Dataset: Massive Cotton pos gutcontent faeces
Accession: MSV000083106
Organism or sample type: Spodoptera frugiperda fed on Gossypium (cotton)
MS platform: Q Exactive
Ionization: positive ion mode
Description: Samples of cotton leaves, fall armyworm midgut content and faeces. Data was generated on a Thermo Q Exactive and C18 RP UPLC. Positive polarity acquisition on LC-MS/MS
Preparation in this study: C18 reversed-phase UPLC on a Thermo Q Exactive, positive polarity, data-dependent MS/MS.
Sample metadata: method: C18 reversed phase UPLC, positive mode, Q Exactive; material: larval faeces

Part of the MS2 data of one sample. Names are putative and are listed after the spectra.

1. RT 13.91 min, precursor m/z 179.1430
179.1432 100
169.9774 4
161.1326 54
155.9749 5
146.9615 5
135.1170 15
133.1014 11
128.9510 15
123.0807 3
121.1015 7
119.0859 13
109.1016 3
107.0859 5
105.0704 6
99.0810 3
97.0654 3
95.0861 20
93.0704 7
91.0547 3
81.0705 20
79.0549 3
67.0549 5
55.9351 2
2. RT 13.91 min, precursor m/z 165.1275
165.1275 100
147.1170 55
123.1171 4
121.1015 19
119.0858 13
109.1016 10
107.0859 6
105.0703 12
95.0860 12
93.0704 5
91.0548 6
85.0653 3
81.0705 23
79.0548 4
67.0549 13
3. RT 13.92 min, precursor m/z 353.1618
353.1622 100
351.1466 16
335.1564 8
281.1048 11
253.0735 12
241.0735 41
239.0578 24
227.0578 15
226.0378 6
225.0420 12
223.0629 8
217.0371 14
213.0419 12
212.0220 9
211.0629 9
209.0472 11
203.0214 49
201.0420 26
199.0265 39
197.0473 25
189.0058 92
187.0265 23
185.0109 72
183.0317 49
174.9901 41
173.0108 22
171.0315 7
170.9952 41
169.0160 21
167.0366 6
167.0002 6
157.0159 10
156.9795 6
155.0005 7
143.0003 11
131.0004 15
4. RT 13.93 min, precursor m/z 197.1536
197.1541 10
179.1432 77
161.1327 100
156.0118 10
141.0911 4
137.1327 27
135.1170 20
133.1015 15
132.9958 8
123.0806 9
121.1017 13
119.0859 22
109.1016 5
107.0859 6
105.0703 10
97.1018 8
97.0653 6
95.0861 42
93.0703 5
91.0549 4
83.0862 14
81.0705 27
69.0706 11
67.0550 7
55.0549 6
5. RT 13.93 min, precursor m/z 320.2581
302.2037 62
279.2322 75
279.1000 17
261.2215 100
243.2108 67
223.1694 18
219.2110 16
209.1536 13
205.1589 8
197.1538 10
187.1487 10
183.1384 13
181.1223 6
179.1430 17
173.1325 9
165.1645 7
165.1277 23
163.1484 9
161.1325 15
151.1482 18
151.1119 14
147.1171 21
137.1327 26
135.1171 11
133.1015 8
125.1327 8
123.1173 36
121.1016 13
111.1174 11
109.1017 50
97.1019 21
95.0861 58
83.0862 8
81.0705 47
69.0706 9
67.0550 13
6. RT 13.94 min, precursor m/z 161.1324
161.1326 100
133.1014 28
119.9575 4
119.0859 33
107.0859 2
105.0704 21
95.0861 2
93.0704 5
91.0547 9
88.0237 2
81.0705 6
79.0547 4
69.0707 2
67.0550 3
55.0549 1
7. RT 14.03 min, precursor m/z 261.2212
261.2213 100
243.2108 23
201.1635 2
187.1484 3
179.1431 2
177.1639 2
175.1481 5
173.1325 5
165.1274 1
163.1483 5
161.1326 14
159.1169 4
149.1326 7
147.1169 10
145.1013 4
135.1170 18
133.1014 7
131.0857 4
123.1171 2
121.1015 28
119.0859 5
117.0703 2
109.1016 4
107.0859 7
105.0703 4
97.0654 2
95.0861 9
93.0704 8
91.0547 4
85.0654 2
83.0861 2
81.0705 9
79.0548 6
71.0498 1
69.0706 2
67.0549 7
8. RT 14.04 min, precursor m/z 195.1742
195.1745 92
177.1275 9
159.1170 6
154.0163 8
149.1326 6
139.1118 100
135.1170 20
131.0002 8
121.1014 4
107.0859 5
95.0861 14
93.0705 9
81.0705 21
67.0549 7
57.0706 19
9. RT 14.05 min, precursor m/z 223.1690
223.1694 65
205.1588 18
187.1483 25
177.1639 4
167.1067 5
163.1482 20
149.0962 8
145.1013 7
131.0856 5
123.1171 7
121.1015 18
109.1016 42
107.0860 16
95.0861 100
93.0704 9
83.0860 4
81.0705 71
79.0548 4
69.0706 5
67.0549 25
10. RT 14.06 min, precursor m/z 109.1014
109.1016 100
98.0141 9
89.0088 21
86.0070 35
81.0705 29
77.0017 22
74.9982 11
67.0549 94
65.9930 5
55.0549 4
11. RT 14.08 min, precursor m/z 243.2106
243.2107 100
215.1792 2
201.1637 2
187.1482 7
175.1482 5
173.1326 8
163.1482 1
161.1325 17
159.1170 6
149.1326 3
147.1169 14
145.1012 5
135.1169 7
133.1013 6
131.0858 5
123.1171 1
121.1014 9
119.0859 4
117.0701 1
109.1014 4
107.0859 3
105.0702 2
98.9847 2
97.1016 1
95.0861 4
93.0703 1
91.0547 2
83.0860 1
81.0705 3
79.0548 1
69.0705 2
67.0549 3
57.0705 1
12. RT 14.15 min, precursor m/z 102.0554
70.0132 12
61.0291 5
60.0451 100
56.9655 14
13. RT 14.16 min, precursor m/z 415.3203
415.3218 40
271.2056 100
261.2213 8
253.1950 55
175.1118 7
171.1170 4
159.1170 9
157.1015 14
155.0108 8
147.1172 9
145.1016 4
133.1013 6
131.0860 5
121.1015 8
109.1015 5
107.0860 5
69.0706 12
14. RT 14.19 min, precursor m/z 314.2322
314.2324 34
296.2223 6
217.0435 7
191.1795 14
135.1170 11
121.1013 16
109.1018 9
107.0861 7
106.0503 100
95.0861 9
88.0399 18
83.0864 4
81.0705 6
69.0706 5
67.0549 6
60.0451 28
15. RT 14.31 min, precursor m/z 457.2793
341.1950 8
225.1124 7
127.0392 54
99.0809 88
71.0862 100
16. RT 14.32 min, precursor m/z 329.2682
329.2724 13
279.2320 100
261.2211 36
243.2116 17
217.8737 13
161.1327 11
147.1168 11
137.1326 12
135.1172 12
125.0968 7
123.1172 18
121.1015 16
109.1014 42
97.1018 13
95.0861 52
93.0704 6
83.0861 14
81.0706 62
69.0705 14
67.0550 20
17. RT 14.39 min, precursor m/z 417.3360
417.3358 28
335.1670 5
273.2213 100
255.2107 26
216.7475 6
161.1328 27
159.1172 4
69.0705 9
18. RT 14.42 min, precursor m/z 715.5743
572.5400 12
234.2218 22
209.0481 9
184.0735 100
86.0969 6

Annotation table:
1 (179.1430): Composition C12H19O+; not identified further. May be an in-source fragment of 4.
2 (165.1275): Composition C11H17O+; not identified further.
3 (353.1618): Level 4: C16H22FN4O4+.
4 (197.1536): Composition C12H21O2+; not identified further.
5 (320.2581): Composition C20H34NO2+; not identified further.
6 (161.1324): Composition C12H17+; not identified further. Co-elutes with 1, which gives this ion as a fragment: possibly formed in the source.
7 (261.2212): Composition C18H29O+; not identified further.
8 (195.1742): Composition C13H23O+; not identified further.
9 (223.1690): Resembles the [M+H]+ spectrum of FA 18:3 (m/z 279.2319); the precursor differs by -C4H8. Ion C14H23O2+, neutral C14H22O2. Likely change: C4H8 fewer (shorter chain). The scaffold is a hypothesis.
10 (109.1014): Composition C8H13+; not identified further. May be an in-source fragment.
11 (243.2106): Composition C18H27+; not identified further. Co-elutes with 7, which gives this ion as a fragment: possibly formed in the source.
12 (102.0554): Composition C4H8NO2+; not identified further. Class: Carboxylic acids and derivatives.
13 (415.3203): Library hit: diosgenin; C27H42O3; [M+H]+; C12(C)CCC(O)CC1=CCC1C2CCC2(C)C1CC1OC3(CCC(C)CO3)C(C)C12.
14 (314.2322): Composition C17H32NO4+; not identified further.
15 (457.2793): Composition C24H41O8+; not identified further.
16 (329.2682): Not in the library, but it fragments like 8-hydroxy-8-(3-octyloxiran-2-yl)octanoic acid (CCCCCCCCC1OC1C(O)CCCCCCC(=O)O) offset by +14.0157 = +CH2. Ion C19H37O4+, neutral C19H36O4. The scaffold is a hypothesis.
17 (417.3360): [M+H]+ of C27H44O3. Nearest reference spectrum Tigogenin, C1CC2CC(O)CCC2(C)C2CCC3(C)C(CC4OC5(CCC(C)CO5)C(C)C43)C12; the fit is partial, so an isomer is as likely.
18 (715.5743): [M+H]+ of SM 35:2;O2, C40H79N2O6P (rule-based lipid annotation).
